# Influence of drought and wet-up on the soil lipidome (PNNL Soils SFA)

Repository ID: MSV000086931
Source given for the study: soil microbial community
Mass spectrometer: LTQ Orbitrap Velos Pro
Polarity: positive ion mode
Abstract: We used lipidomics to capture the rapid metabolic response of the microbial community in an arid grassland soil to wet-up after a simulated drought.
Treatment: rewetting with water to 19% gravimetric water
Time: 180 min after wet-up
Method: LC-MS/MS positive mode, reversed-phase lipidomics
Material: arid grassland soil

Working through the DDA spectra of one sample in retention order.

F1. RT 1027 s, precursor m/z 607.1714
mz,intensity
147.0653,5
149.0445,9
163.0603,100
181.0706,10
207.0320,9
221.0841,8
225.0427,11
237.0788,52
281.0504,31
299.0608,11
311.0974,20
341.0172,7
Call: Unassigned.

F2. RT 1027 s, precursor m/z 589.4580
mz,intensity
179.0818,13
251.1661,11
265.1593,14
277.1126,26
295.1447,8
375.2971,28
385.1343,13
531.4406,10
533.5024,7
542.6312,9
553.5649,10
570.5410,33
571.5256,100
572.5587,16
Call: Unknown.

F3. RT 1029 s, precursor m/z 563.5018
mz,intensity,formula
93.0693,9,C7H9+
95.0850,63,C7H11+
97.1006,34,C7H13+
107.0851,11,C8H11+
109.1008,45,C8H13+
111.1164,14,C8H15+
121.1008,25,C9H13+
123.1165,25,C9H15+
135.1165,30,C10H15+
137.1322,15,C10H17+
139.1114,5,C9H15O+
149.1321,18,C11H17+
151.1476,10,C11H19+
163.1476,9,C12H19+
233.2260,12,C17H29+
239.2365,13,C16H31O+
251.2365,15,C17H31O+
563.5026,100,C36H67O4+ (precursor)
Call: The ion is C36H67O4+. Likely class: Glycerolipids.

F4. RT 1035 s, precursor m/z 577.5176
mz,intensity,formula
93.0694,3,C7H9+
95.0850,39,C7H11+
97.1007,22,C7H13+
107.0852,4,C8H11+
109.1008,28,C8H13+
111.1164,13,C8H15+
121.1008,14,C9H13+
123.1165,17,C9H15+
135.1166,14,C10H15+
137.1322,10,C10H17+
149.1322,7,C11H17+
151.1479,5,C11H19+
153.1270,3,C10H17O+
163.1478,5,C12H19+
165.1636,3,C12H21+
233.2261,5,C17H29+
251.2366,12,C17H31O+
577.5178,100,C37H69O4+ (precursor)
Call: The ion is C37H69O4+. Likely class: Glycerolipids.

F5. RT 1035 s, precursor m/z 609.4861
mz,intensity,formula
111.0436,6,C6H7O2+
163.1115,5,C11H15O+
165.0906,100,C10H13O2+
181.1219,30,C11H17O2+
203.1062,12,C13H15O2+
217.1218,16,C14H17O2+
427.3559,14,C29H47O2+
497.2716,6,
553.3339,5,
Call: Tentative composition C40H65O4+.

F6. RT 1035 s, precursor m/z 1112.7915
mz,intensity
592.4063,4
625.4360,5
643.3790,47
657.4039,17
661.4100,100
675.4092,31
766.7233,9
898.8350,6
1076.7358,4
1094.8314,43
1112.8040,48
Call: No confident match or formula.

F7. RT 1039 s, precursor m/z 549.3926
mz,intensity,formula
135.1165,5,C10H15+
235.0961,11,C13H15O4+
285.1478,9,C18H21O3+
289.1432,5,C17H21O4+
291.1583,25,C17H23O4+
341.2104,22,C22H29O3+
357.2052,100,C22H29O4+
411.2522,4,C26H35O4+
413.2677,8,C26H37O4+
425.2677,17,C27H37O4+
481.3304,11,C31H45O4+ loss of C5H8
549.3857,7,
Call: Tentative composition C36H53O4+. Likely class: Prenol lipids.

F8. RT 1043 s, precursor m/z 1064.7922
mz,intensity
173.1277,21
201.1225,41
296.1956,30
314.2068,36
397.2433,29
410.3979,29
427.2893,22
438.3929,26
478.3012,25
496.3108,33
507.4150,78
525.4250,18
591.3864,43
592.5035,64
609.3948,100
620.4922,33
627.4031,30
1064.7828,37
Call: Unknown.

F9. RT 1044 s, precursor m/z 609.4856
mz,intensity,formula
111.0437,5,C6H7O2+
163.1116,5,C11H15O+
165.0907,100,C10H13O2+
181.1221,30,C11H17O2+
203.1064,12,C13H15O2+
217.1220,15,C14H17O2+
427.3563,13,C29H47O2+
Call: Tentative composition C40H65O4+.

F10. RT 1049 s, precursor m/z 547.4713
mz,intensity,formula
93.0695,10,C7H9+
95.0851,44,C7H11+
97.1008,24,C7H13+
107.0852,9,C8H11+
109.1009,23,C8H13+
111.1165,13,C8H15+
121.1010,34,C9H13+
123.1166,24,C9H15+
135.1167,34,C10H15+
137.1323,19,C10H17+
149.1323,21,C11H17+
151.1478,5,C11H19+
163.1479,10,C12H19+
177.1635,5,C13H21+
219.2105,19,C16H27+
237.2211,42,C16H29O+
529.4572,5,
547.4707,100,C35H63O4+ (precursor)
Call: The ion is C35H63O4+. Likely class: Glycerolipids.

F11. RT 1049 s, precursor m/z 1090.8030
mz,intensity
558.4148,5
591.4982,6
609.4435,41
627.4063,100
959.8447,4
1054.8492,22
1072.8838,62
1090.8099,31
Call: Not annotated.

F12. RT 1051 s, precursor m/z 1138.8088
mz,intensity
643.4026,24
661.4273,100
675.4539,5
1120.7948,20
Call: Unknown.

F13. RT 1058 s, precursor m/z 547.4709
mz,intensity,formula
93.0694,10,C7H9+
95.0850,37,C7H11+
97.1006,25,C7H13+
107.0852,12,C8H11+
109.1008,25,C8H13+
111.1163,13,C8H15+
121.1008,41,C9H13+
123.1165,22,C9H15+
135.1165,44,C10H15+
137.1322,16,C10H17+
149.1321,18,C11H17+
151.1477,5,C11H19+
153.1269,6,C10H17O+
163.1479,8,C12H19+
177.1637,4,C13H21+
219.2103,18,C16H27+
237.2208,40,C16H29O+
547.4700,100,C35H63O4+ (precursor)
Call: The ion is C35H63O4+. Likely class: Glycerolipids.

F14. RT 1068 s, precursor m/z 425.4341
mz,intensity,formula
95.0850,100,C7H11+
97.1007,63,C7H13+
109.1008,81,C8H13+
111.1164,39,C8H15+
123.1165,47,C9H15+
125.1320,12,C9H17+
127.1114,18,C8H15O+
137.1322,25,C10H17+
141.1271,22,C9H17O+
151.1478,14,C11H19+
155.1427,21,C10H19O+
165.1636,10,C12H21+
169.1583,18,C11H21O+
183.1741,14,C12H23O+
221.0806,9,
221.2262,7,C16H29+
389.4131,25,C28H53+ loss of 2 H2O
407.4237,11,C28H55O+ loss of H2O
Call: Ion C28H57O2+, likely [M+H]+ of C28H56O2; structure open. Likely class: Fatty Acyls.

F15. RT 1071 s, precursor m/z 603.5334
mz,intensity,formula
95.0850,13,C7H11+
97.1006,7,C7H13+
107.0851,2,C8H11+
109.1007,10,C8H13+
111.1164,4,C8H15+
113.0956,1,C7H13O+
121.1007,7,C9H13+
123.1164,4,C9H15+
135.1165,8,C10H15+
137.1321,2,C10H17+
149.1321,5,C11H17+
151.1477,3,C11H19+
163.1476,3,C12H19+
165.1631,2,C12H21+
177.1632,1,C13H21+
247.2413,6,C18H31+
265.2517,22,C18H33O+
603.5328,100,C39H71O4+ (precursor)
Call: Ion C39H71O4+, likely [M+H-H2O]+ of C39H72O5; structure open. Likely class: Glycerolipids.

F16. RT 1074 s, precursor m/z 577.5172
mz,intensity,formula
93.0695,4,C7H9+
95.0849,36,C7H11+
97.1006,19,C7H13+
107.0852,4,C8H11+
109.1007,27,C8H13+
111.1163,10,C8H15+
121.1007,14,C9H13+
123.1164,15,C9H15+
135.1164,17,C10H15+
137.1321,8,C10H17+
149.1320,8,C11H17+
151.1478,5,C11H19+
239.2363,9,C16H31O+
247.2411,6,C18H31+
265.2517,16,C18H33O+
313.1062,17,
549.3926,12,
577.5170,100,C37H69O4+ (precursor)
Call: The ion is C37H69O4+. Likely class: Glycerolipids.

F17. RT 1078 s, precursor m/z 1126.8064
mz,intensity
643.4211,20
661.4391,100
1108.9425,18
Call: No annotation.

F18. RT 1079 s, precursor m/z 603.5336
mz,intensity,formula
93.0694,6,C7H9+
95.0850,40,C7H11+
97.1006,25,C7H13+
107.0850,8,C8H11+
109.1007,34,C8H13+
111.1164,13,C8H15+
121.1008,24,C9H13+
123.1165,13,C9H15+
135.1165,26,C10H15+
137.1322,6,C10H17+
149.1322,17,C11H17+
151.1478,7,C11H19+
163.1478,8,C12H19+
165.0212,9,
247.2412,14,C18H31+
265.2518,38,C18H33O+
375.2556,27,
603.5331,100,C39H71O4+ (precursor)
Call: Ion C39H71O4+, likely [M+H-H2O]+ of C39H72O5; structure open. Likely class: Glycerolipids.

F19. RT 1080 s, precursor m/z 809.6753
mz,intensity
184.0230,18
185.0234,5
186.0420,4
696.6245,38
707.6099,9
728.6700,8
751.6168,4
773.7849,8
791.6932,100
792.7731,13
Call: Unknown.

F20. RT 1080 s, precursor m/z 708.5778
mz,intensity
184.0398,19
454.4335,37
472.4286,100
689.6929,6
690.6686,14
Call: Unknown.
